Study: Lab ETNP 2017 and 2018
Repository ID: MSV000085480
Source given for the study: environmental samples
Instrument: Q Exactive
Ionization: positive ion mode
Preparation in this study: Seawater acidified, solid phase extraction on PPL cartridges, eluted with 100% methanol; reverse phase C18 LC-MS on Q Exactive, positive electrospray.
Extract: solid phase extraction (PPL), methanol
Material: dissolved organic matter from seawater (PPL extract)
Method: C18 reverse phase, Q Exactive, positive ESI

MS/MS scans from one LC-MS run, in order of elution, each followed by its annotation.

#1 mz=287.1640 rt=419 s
83.0492,21%[C5H7O+] 145.1011,4%[C11H13+] 157.1011,4%[C12H13+] 161.0961,43%[C11H13O+] 179.1066,6%[C11H15O2+] 185.1328,5%[C14H17+] 199.1120,4%[C14H15O+ (C4H8O2 lost)] 199.1483,5%[C15H19+ (C3H4O3 lost)] 203.1066,21%[C13H15O2+ (C5H8O lost)] 203.1431,7%[C14H19O+ (C4H4O2 lost)] 217.1589,15%[C15H21O+ (C3H2O2 lost)] 227.1075,5%[C15H15O2+ (C3H8O lost)] 227.1436,6%[C16H19O+ (C2H4O2 lost)] 241.1587,4%[C17H21O+ (CH2O2 lost)] 245.1535,69%[C16H21O2+ (C2H2O lost)] 259.1689,14%[C17H23O2+ (CO lost)] 269.1549,5% 287.1637,100%[C18H23O3+ (precursor)]
What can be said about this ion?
Ion formula C18H23O3+; adduct and structure open. Confidence 0.99.

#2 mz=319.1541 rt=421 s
121.0649,21%[C8H9O+] 147.0804,21%[C10H11O+] 157.1014,20%[C12H13+] 171.1169,29%[C13H15+] 173.0960,20%[C12H13O+] 185.1322,23%[C14H17+] 199.1115,38%[C14H15O+] 213.1274,44%[C15H17O+] 227.1436,23%[C16H19O+ (C2H4O4 lost)] 241.1221,57%[C16H17O2+ (C2H6O3 lost)] 255.1378,59%[C17H19O2+ (CH2O2 + H2O lost)] 259.0968,27%[C15H15O4+ (C3H8O lost)] 259.1329,52%[C16H19O3+ (C2H4O2 lost)] 273.1484,51%[C17H21O3+ (CH2O2 lost)] 283.1326,29%[C18H19O3+ (2 H2O lost)] 301.1432,100%[C18H21O4+ (H2O lost)] 301.1797,21% 319.1540,81%[C18H23O5+ (precursor)]
Identity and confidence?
Ion formula C18H23O5+; adduct and structure open. Confidence 1.00.

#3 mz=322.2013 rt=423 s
107.0857,2%[C8H11+] 121.0648,15%[C8H9O+] 124.0757,7%[C7H10NO+] 138.0915,3%[C8H12NO+] 192.1373,3%[C12H18NO+] 208.1324,2%[C12H18NO2+] 220.1334,5%[C13H18NO2+] 222.1489,2%[C13H20NO2+] 238.1440,3%[C13H20NO3+ (C5H8O lost)] 259.1325,2%[C16H19O3+ (C2H9NO lost)] 286.1797,4%[C18H24NO2+ (2 H2O lost)] 287.1273,2% 287.1635,2%[C18H23O3+ (H2O + NH3 lost)] 304.1580,2% 304.1902,26%[C18H26NO3+ (H2O lost)] 305.1378,4% 305.1748,3%[C18H25O4+ (NH3 lost)] 322.2012,100%[C18H28NO4+ (precursor)]
Best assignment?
Ion formula C18H28NO4+; adduct and structure open. Confidence 1.00.

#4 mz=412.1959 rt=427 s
229.1223,32%[C15H17O2+] 271.1327,44%[C17H19O3+] 285.1117,31%[C17H17O4+] 289.1430,36%[C17H21O4+] 299.1272,43%[C18H19O4+] 303.1584,30%[C18H23O4+] 317.1380,69%[C18H21O5+ (C2H9NO3 lost)] 331.1534,53%[C19H23O5+ (CH7NO3 lost)] 331.1905,31% 335.1487,49%[C18H23O6+ (C2H7NO2 lost)] 345.1333,63%[C19H21O6+ (CH9NO2 lost)] 349.1646,57%[C19H25O6+ (CH5NO2 lost)] 359.1470,37% 359.1873,34% 363.1434,69%[C19H23O7+ (CH7NO lost)] 377.1590,100%[C20H25O7+ (H2O + NH3 lost)] 377.1977,45% 395.1699,75%[C20H27O8+ (NH3 lost)]
Annotation?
Likely formula C20H26O8 ([M+NH4]+, ion C20H30NO8+). Confidence 0.98.

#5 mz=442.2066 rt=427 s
123.0804,83%[C8H11O+] 183.1015,100%[C10H15O3+] 273.1482,27%[C17H21O3+] 287.1274,30% 301.1432,30%[C18H21O4+] 315.1218,26%[C18H19O5+] 329.1378,33%[C19H21O5+] 347.1485,41%[C19H23O6+ (C2H9NO3 lost)] 361.1646,29%[C20H25O6+ (CH7NO3 lost)] 365.1588,31%[C19H25O7+ (C2H7NO2 lost)] 375.1425,31%[C20H23O7+ (CH9NO2 lost)] 375.1812,39% 379.1743,28%[C20H27O7+ (CH5NO2 lost)] 393.1483,31% 393.2003,27% 407.1629,50% 407.2085,34% 425.2227,65%
Best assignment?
Likely formula C21H28O9 ([M+NH4]+, ion C21H32NO9+). Confidence 0.95.

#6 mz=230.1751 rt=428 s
85.0648,4%[C5H9O+] 88.1121,16%[C5H14N+] 111.0440,7%[C6H7O2+] 115.0753,3% 143.0702,2% 152.1432,2% 170.1538,79%[C10H20NO+ (C2H4O2 lost)] 180.1383,2% 198.1487,100%[C11H20NO2+ (CH4O lost)] 230.1748,6%[C12H24NO3+ (precursor)]
What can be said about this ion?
Likely formula C12H23NO3 ([M+H]+, ion C12H24NO3+). Class: Fatty Acyls. Confidence 1.00.

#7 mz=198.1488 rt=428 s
85.0649,5%[C5H9O+] 88.1121,10%[C5H14N+] 111.0440,2% 152.1433,4%[C10H18N+ (CH2O2 lost)] 170.1539,100%[C10H20NO+ (CO lost)] 180.1384,3% 198.1488,22%[C11H20NO2+ (precursor)]
Best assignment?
Ion formula C11H20NO2+; adduct and structure open. May be an in-source fragment. Confidence 1.00.

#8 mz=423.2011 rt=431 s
119.0858,71%[C9H11+] 159.0809,58%[C11H11O+] 173.0964,71%[C12H13O+] 189.0908,57%[C12H13O2+] 201.0906,59%[C13H13O2+] 215.1066,65%[C14H15O2+] 229.1224,58%[C15H17O2+] 239.1071,56% 267.1378,75% 271.1328,70%[C17H19O3+] 285.1115,57% 285.1478,73%[C18H21O3+] 299.1636,69%[C19H23O3+] 313.1428,65%[C19H21O4+] 327.1588,100%[C20H23O4+ (C2H8O4 lost)] 345.1699,78%[C20H25O5+ (C2H6O3 lost)] 373.1653,65%[C21H25O6+ (CH6O2 lost)] 405.1959,80%
Annotation?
Likely formula C22H30O8 ([M+H]+, ion C22H31O8+). Confidence 0.92.

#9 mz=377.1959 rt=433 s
96.0807,22% 114.0913,45% 122.0730,14%[C8H10O+•] 129.0910,20%[C7H13O2+] 204.1149,69%[C13H16O2+•] 206.1174,22% 224.1284,30% 228.1594,10% 232.1098,100%[C14H16O3+•] 256.1540,32% 281.1534,9%[C19H21O2+ (C2H8O4 lost)] 285.1482,9%[C18H21O3+ (C3H8O3 lost)] 299.1272,10%[C18H19O4+ (C3H10O2 lost)] 299.1637,15%[C19H23O3+ (C2H6O3 lost)] 327.1588,15%[C20H23O4+ (CH6O2 lost)] 341.1750,10%[C21H25O4+ (2 H2O lost)] 359.1474,10% 359.1852,25%[C21H27O5+ (H2O lost)]
Which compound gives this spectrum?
Likely formula C21H28O6 ([M+H]+, ion C21H29O6+). Confidence 0.90.

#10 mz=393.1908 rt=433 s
199.1118,51%[C14H15O+] 213.1279,59%[C15H17O+] 227.1065,55%[C15H15O2+] 241.1231,69%[C16H17O2+] 255.1373,63%[C17H19O2+] 269.1198,51% 269.1526,65%[C18H21O2+] 283.1322,60%[C18H19O3+] 297.1479,77%[C19H21O3+ (C2H8O4 lost)] 301.1429,57%[C18H21O4+ (C3H8O3 lost)] 315.1217,54%[C18H19O5+ (C3H10O2 lost)] 315.1586,82%[C19H23O4+ (C2H6O3 lost)] 329.1741,59%[C20H25O4+ (CH2O2 + H2O lost)] 343.1539,74%[C20H23O5+ (CH6O2 lost)] 357.1691,66%[C21H25O5+ (2 H2O lost)] 361.1660,61%[C20H25O6+ (CH4O lost)] 375.1813,95%[C21H27O6+ (H2O lost)] 393.1909,100%[C21H29O7+ (precursor)]
Identity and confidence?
Likely formula C21H28O7 ([M+H]+, ion C21H29O7+). Confidence 0.87.

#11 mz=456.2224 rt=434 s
88.1121,10% 100.1120,24% 111.0440,11%[C6H7O2+] 128.0706,10% 170.1539,66%[C10H20NO+] 182.1539,25%[C11H20NO+] 198.1488,97%[C11H20NO2+] 209.1649,15% 210.1488,100%[C12H20NO2+] 228.1594,13%[C12H22NO3+] 242.1751,17%[C13H24NO3+] 259.2012,33% 297.2533,16% 337.2119,21% 343.1540,8%[C20H23O5+] 369.2384,20% 424.3168,23% 438.3329,10%
What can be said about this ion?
Ion formula C22H34NO9+; adduct and structure open. Confidence 0.99.

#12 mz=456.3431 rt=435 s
100.1120,25%[C6H14N+] 128.0704,12%[C6H10NO2+] 170.1538,65%[C10H20NO+] 182.1537,23%[C11H20NO+] 198.1487,93%[C11H20NO2+] 209.1646,12%[C12H21N2O+] 210.1488,100%[C12H20NO2+] 228.1595,12%[C12H22NO3+] 242.1749,18%[C13H24NO3+] 259.2010,35%[C13H27N2O3+] 297.2530,15%[C17H33N2O2+] 337.2113,21% 361.1648,11% 369.2383,22%[C19H33N2O5+ (C5H13N lost)] 389.1600,12% 421.1874,14% 424.3164,20%[C23H42N3O4+ (CH4O lost)] 456.3433,66%[C24H46N3O5+ (precursor)]
What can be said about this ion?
Likely formula C24H45N3O5 ([M+H]+, ion C24H46N3O5+). Confidence 0.93.

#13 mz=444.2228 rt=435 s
127.0754,100%[C7H11O2+] 205.0859,78%[C12H13O3+] 257.1173,53% 271.1327,56% 275.1278,46% 299.1269,46%[C18H19O4+] 303.1226,44% 317.1381,72%[C18H21O5+] 331.1535,70%[C19H23O5+] 335.1487,44%[C18H23O6+] 349.1644,88%[C19H25O6+ (C2H9NO3 lost)] 363.1844,44% 367.1759,56%[C19H27O7+ (C2H7NO2 lost)] 377.1611,83%[C20H25O7+ (CH9NO2 lost)] 381.1958,70% 391.1743,70%[C21H27O7+ (2 H2O + NH3 lost)] 395.1733,70% 409.1913,59%
Which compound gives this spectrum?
Likely formula C21H30O9 ([M+NH4]+, ion C21H34NO9+). Confidence 0.96.

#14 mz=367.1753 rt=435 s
159.1171,53%[C12H15+] 173.0963,53%[C12H13O+] 187.1115,66%[C13H15O+] 201.1274,54%[C14H17O+] 215.1064,72%[C14H15O2+] 229.1220,88%[C15H17O2+] 243.1384,70%[C16H19O2+] 257.1169,80%[C16H17O3+] 261.1119,66%[C15H17O4+] 261.1483,65%[C16H21O3+] 271.1328,71%[C17H19O3+ (C2H8O4 lost)] 275.1276,89%[C16H19O4+ (C3H8O3 lost)] 289.1431,100%[C17H21O4+ (C2H6O3 lost)] 307.1535,56%[C17H23O5+ (C2H4O2 lost)] 317.1383,56%[C18H21O5+ (CH6O2 lost)] 335.1490,60%[C18H23O6+ (CH4O lost)] 349.1645,70%[C19H25O6+ (H2O lost)] 367.1743,82%[C19H27O7+ (precursor)]
What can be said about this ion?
Ion formula C19H27O7+; adduct and structure open. Confidence 1.00.

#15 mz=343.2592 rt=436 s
85.0648,4% 88.1120,9%[C5H14N+] 96.0807,17%[C6H10N+] 114.0912,37%[C6H12NO+] 129.0909,17%[C7H13O2+] 146.1175,4%[C7H16NO2+] 170.1538,57%[C10H20NO+] 178.1225,5%[C11H16NO+] 180.1381,4%[C11H18NO+] 197.1647,2% 198.1486,100%[C11H20NO2+] 206.1174,18% 224.1280,27% 228.1592,8%[C12H22NO3+] 256.1540,28%[C13H22NO4+ (C5H13N lost)] 325.2481,2% 343.2589,39%[C18H35N2O4+ (precursor)]
Annotation?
Likely formula C18H34N2O4 ([M+H]+, ion C18H35N2O4+). Confidence 1.00.
Candidates for C18H34N2O4 [M+H]+, with the chance of each: CCCCCNC(=O)CCCCC(=O)NCCCCCC(=O)OC (in silico) (0.18); other (0.82)

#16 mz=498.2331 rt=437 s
123.0804,36%[C8H11O+] 135.0804,34%[C9H11O+] 241.1216,34%[C16H17O2+] 297.1480,39% 311.1273,47% 325.1425,40% 329.1384,35% 339.1575,35% 343.1540,42% 357.1698,42%[C21H25O5+] 371.1486,41%[C21H23O6+] 385.1612,64% 403.1764,48%[C22H27O7+ (C2H9NO3 lost)] 413.1565,32% 431.1676,47% 445.1827,37% 449.1794,54%[C23H29O9+ (CH7NO lost)] 463.1964,100%[C24H31O9+ (H2O + NH3 lost)]
Best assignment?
Likely formula C24H32O10 ([M+NH4]+, ion C24H36NO10+). Confidence 0.93.

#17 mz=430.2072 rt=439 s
215.1076,54%[C14H15O2+] 219.1017,42%[C13H15O3+] 233.1174,50%[C14H17O3+] 257.1172,52% 275.1277,74% 285.1118,45%[C17H17O4+] 289.1434,58%[C17H21O4+] 293.1377,47%[C16H21O5+] 303.1228,72%[C17H19O5+] 317.1381,71%[C18H21O5+] 321.1335,43%[C17H21O6+] 331.1165,47%[C18H19O6+ (C2H13NO3 lost)] 335.1487,85%[C18H23O6+ (C2H9NO3 lost)] 349.1653,47%[C19H25O6+ (CH7NO3 lost)] 353.1589,69%[C18H25O7+ (C2H7NO2 lost)] 363.1433,100%[C19H23O7+ (CH9NO2 lost)] 381.1527,74% 395.1679,91%
Identity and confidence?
Likely formula C20H28O9 ([M+NH4]+, ion C20H32NO9+). Confidence 0.96.

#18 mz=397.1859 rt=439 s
161.0963,49%[C11H13O+] 171.1165,58%[C13H15+] 173.0963,54%[C12H13O+] 199.1112,56%[C14H15O+] 213.1273,48%[C15H17O+] 217.1227,47%[C14H17O2+] 227.1078,67% 241.1232,67% 245.1167,56%[C15H17O3+] 259.1324,78%[C16H19O3+] 273.1484,69%[C17H21O3+] 287.1274,100%[C17H19O4+] 301.1427,77%[C18H21O4+ (C2H8O4 lost)] 319.1541,84%[C18H23O5+ (C2H6O3 lost)] 347.1494,64%[C19H23O6+ (CH6O2 lost)] 362.1651,61% 365.1624,47% 380.1785,65%
Best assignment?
Likely formula C20H28O8 ([M+H]+, ion C20H29O8+). Confidence 0.94.

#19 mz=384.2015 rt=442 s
229.1223,23% 243.1380,26%[C16H19O2+] 247.1331,18%[C15H19O3+] 271.1330,28%[C17H19O3+] 275.1633,16%[C17H23O3+] 289.1429,36%[C17H21O4+ (C2H9NO3 lost)] 303.1582,36%[C18H23O4+ (CH7NO3 lost)] 307.1174,23%[C16H19O6+ (C3H11NO lost)] 307.1536,100%[C17H23O5+ (C2H7NO2 lost)] 317.1379,35%[C18H21O5+ (CH9NO2 lost)] 321.1690,38%[C18H25O5+ (CH5NO2 lost)] 331.1536,24%[C19H23O5+ (2 H2O + NH3 lost)] 331.1907,19% 335.1488,36%[C18H23O6+ (CH7NO lost)] 349.1645,74%[C19H25O6+ (H2O + NH3 lost)] 349.2015,19% 367.1370,17% 367.1750,55%[C19H27O7+ (NH3 lost)]
Identity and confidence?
Likely formula C19H26O7 ([M+NH4]+, ion C19H30NO7+). Confidence 0.96.

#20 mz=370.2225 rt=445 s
187.1117,7%[C13H15O+] 205.1223,12%[C13H17O2+] 215.1069,6% 233.1172,14% 251.1275,10%[C14H19O4+] 261.1122,3% 275.1273,3% 279.1226,2% 289.1794,3% 293.1379,2% 307.1531,4% 317.1745,4%[C19H25O4+ (2 H2O + NH3 lost)] 321.1325,3% 335.1508,5% 335.1850,100%[C19H27O5+ (H2O + NH3 lost)] 353.1584,7% 353.1963,11%[C19H29O6+ (NH3 lost)] 370.2242,6%[C19H32NO6+ (precursor)]
Best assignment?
Likely formula C19H28O6 ([M+NH4]+, ion C19H32NO6+). Confidence 0.98.

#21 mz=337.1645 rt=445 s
119.0857,50%[C9H11+] 159.1168,53%[C12H15+] 171.1170,70%[C13H15+] 199.1114,56%[C14H15O+] 213.1272,54%[C15H17O+] 217.1224,63%[C14H17O2+] 231.1380,64%[C15H19O2+] 235.1321,52%[C14H19O3+] 241.1225,52%[C16H17O2+ (C2H8O4 lost)] 245.1162,58%[C15H17O3+ (C3H8O3 lost)] 259.1324,93%[C16H19O3+ (C2H6O3 lost)] 273.1483,63%[C17H21O3+ (CH2O2 + H2O lost)] 277.1431,65%[C16H21O4+ (C2H4O2 lost)] 287.1274,52%[C17H19O4+ (CH6O2 lost)] 291.1589,50%[C17H23O4+ (CH2O2 lost)] 305.1384,67%[C17H21O5+ (CH4O lost)] 319.1533,90%[C18H23O5+ (H2O lost)] 337.1648,100%[C18H25O6+ (precursor)]
What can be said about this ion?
Ion formula C18H25O6+; adduct and structure open. Confidence 1.00.

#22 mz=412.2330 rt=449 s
253.1585,20%[C18H21O+] 257.1166,18% 261.1120,18% 271.1691,23%[C18H23O2+] 275.1274,26% 299.1275,17%[C18H19O4+] 299.1635,30%[C19H23O3+] 317.1379,24%[C18H21O5+ (C3H13NO2 lost)] 317.1746,51%[C19H25O4+ (C2H9NO3 lost)] 331.1904,25%[C20H27O4+ (CH7NO3 lost)] 345.1695,81%[C20H25O5+ (CH9NO2 lost)] 349.1638,17%[C19H25O6+ (C2H9NO lost)] 359.1858,25%[C21H27O5+ (2 H2O + NH3 lost)] 363.1432,24% 363.1811,20%[C20H27O6+ (CH7NO lost)] 377.1570,27% 377.1960,100%[C21H29O6+ (H2O + NH3 lost)] 395.1652,22%
Annotation?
Likely formula C21H30O7 ([M+NH4]+, ion C21H34NO7+). Confidence 0.96.

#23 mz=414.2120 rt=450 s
96.0807,60% 227.1064,33%[C15H15O2+] 231.1376,39%[C15H19O2+] 241.1226,42% 259.1327,54% 273.1484,59%[C17H21O3+] 287.1274,58%[C17H19O4+] 301.1430,78%[C18H21O4+] 305.1380,52%[C17H21O5+] 319.1537,76%[C18H23O5+ (C2H9NO3 lost)] 333.1696,50%[C19H25O5+ (CH7NO3 lost)] 337.1639,51%[C18H25O6+ (C2H7NO2 lost)] 347.1488,69%[C19H23O6+ (CH9NO2 lost)] 351.1802,47%[C19H27O6+ (CH5NO2 lost)] 361.1632,53%[C20H25O6+ (2 H2O + NH3 lost)] 365.1595,81%[C19H25O7+ (CH7NO lost)] 379.1751,100%[C20H27O7+ (H2O + NH3 lost)] 397.1866,40%[C20H29O8+ (NH3 lost)]
What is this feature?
Ion formula C20H32NO8+; adduct and structure open. Confidence 1.00.

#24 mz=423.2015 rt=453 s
157.1005,49%[C12H13+] 199.1115,47%[C14H15O+] 201.0911,46%[C13H13O2+] 211.1115,45%[C15H15O+] 215.1064,46%[C14H15O2+] 225.1280,52%[C16H17O+] 243.1382,48%[C16H19O2+] 267.1378,55% 271.1323,54%[C17H19O3+] 285.1475,64%[C18H21O3+] 299.1272,49% 299.1645,58%[C19H23O3+] 313.1427,76%[C19H21O4+] 327.1585,59%[C20H23O4+ (C2H8O4 lost)] 345.1701,66%[C20H25O5+ (C2H6O3 lost)] 391.1732,49% 405.1913,81%[C22H29O7+ (H2O lost)] 423.2028,100%[C22H31O8+ (precursor)]
What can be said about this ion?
Ion formula C22H31O8+; adduct and structure open. Confidence 0.99.

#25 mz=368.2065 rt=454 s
227.1433,13%[C16H19O+] 245.1535,25%[C16H21O2+] 259.1693,13%[C17H23O2+] 269.1534,12%[C18H21O2+ (CH9NO4 lost)] 273.1481,21%[C17H21O3+ (C2H9NO3 lost)] 277.1070,15% 287.1637,34%[C18H23O3+ (CH7NO3 lost)] 291.1583,20%[C17H23O4+ (C2H7NO2 lost)] 301.1431,16%[C18H21O4+ (CH9NO2 lost)] 305.1378,12%[C17H21O5+ (C2H9NO lost)] 305.1745,34%[C18H25O4+ (CH5NO2 lost)] 309.1690,19%[C17H25O5+ (C2H5NO lost)] 315.1582,27%[C19H23O4+ (2 H2O + NH3 lost)] 319.1544,19%[C18H23O5+ (CH7NO lost)] 333.1690,69%[C19H25O5+ (H2O + NH3 lost)] 351.1426,18% 351.1803,100%[C19H27O6+ (NH3 lost)] 368.2072,16%[C19H30NO6+ (precursor)]
Best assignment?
Likely formula C19H26O6 ([M+NH4]+, ion C19H30NO6+). Confidence 0.96.

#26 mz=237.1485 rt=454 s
93.0699,6%[C7H9+] 97.0647,3%[C6H9O+] 113.0596,8%[C6H9O2+] 121.1010,3%[C9H13+] 123.0803,38%[C8H11O+] 124.0882,7% 125.0960,18%[C8H13O+] 135.1167,7%[C10H15+] 145.1011,9%[C11H13+ (C3H8O3 lost)] 149.1324,6%[C11H17+ (C3H4O3 lost)] 159.1169,7%[C12H15+ (C2H6O3 lost)] 163.1118,5%[C11H15O+ (C3H6O2 lost)] 177.1273,15%[C12H17O+ (C2H4O2 lost)] 187.1115,5%[C13H15O+ (CH6O2 lost)] 193.1223,5%[C12H17O2+ (C2H4O lost)] 205.1223,9%[C13H17O2+ (CH4O lost)] 219.1380,8%[C14H19O2+ (H2O lost)] 237.1484,100%[C14H21O3+ (precursor)]
What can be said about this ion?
Ion formula C14H21O3+; adduct and structure open. Confidence 1.00.

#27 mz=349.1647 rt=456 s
107.0855,29%[C8H11+] 171.1166,31%[C13H15+] 201.1276,33%[C14H17O+] 211.1121,29%[C15H15O+] 225.1267,29%[C16H17O+] 229.1222,49%[C15H17O2+] 243.1384,42%[C16H19O2+] 257.1169,33%[C16H17O3+ (C3H8O3 lost)] 257.1527,29%[C17H21O2+ (C2H4O4 lost)] 271.1326,53%[C17H19O3+ (C2H6O3 lost)] 271.1692,32%[C18H23O2+ (CH2O4 lost)] 285.1479,31%[C18H21O3+ (CH2O2 + H2O lost)] 289.1433,42%[C17H21O4+ (C2H4O2 lost)] 303.1583,42%[C18H23O4+ (CH2O2 lost)] 317.1387,33%[C18H21O5+ (CH4O lost)] 331.1536,64%[C19H23O5+ (H2O lost)] 331.1907,46% 349.1637,100%[C19H25O6+ (precursor)]
What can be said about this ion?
Ion formula C19H25O6+; adduct and structure open. Confidence 1.00.

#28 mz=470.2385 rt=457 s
315.1209,34% 315.1583,38% 325.1433,46%[C20H21O4+] 329.1375,34% 343.1172,33% 343.1537,47%[C20H23O5+] 357.1695,47%[C21H25O5+] 361.1649,33%[C20H25O6+] 371.1489,36%[C21H23O6+ (C2H13NO3 lost)] 375.1821,52% 385.1628,40% 389.1536,39% 389.2029,43%[C18H31NO8+•] 403.1803,57% 417.1901,49%[C23H29O7+ (2 H2O + NH3 lost)] 421.1464,39% 421.1861,43%[C22H29O8+ (CH7NO lost)] 435.2032,100%[C23H31O8+ (H2O + NH3 lost)]
What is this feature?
Ion formula C23H36NO9+; adduct and structure open. Confidence 1.00.

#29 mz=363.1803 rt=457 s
171.1167,28%[C13H15+] 197.1324,35%[C15H17+] 225.1270,35%[C16H17O+] 229.1221,27%[C15H17O2+] 243.1376,37%[C16H19O2+] 257.1531,48%[C17H21O2+] 267.1376,29%[C18H19O2+ (C2H8O4 lost)] 271.1325,32%[C17H19O3+ (C3H8O3 lost)] 271.1683,27%[C18H23O2+ (C2H4O4 lost)] 285.1480,61%[C18H21O3+ (C2H6O3 lost)] 299.1631,46%[C19H23O3+ (CH2O2 + H2O lost)] 303.1584,49%[C18H23O4+ (C2H4O2 lost)] 313.1434,35%[C19H21O4+ (CH6O2 lost)] 317.1746,51%[C19H25O4+ (CH2O2 lost)] 327.1586,28%[C20H23O4+ (2 H2O lost)] 331.1534,36%[C19H23O5+ (CH4O lost)] 345.1696,63%[C20H25O5+ (H2O lost)] 363.1804,100%[C20H27O6+ (precursor)]
What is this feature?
Ion formula C20H27O6+; adduct and structure open. Confidence 1.00.
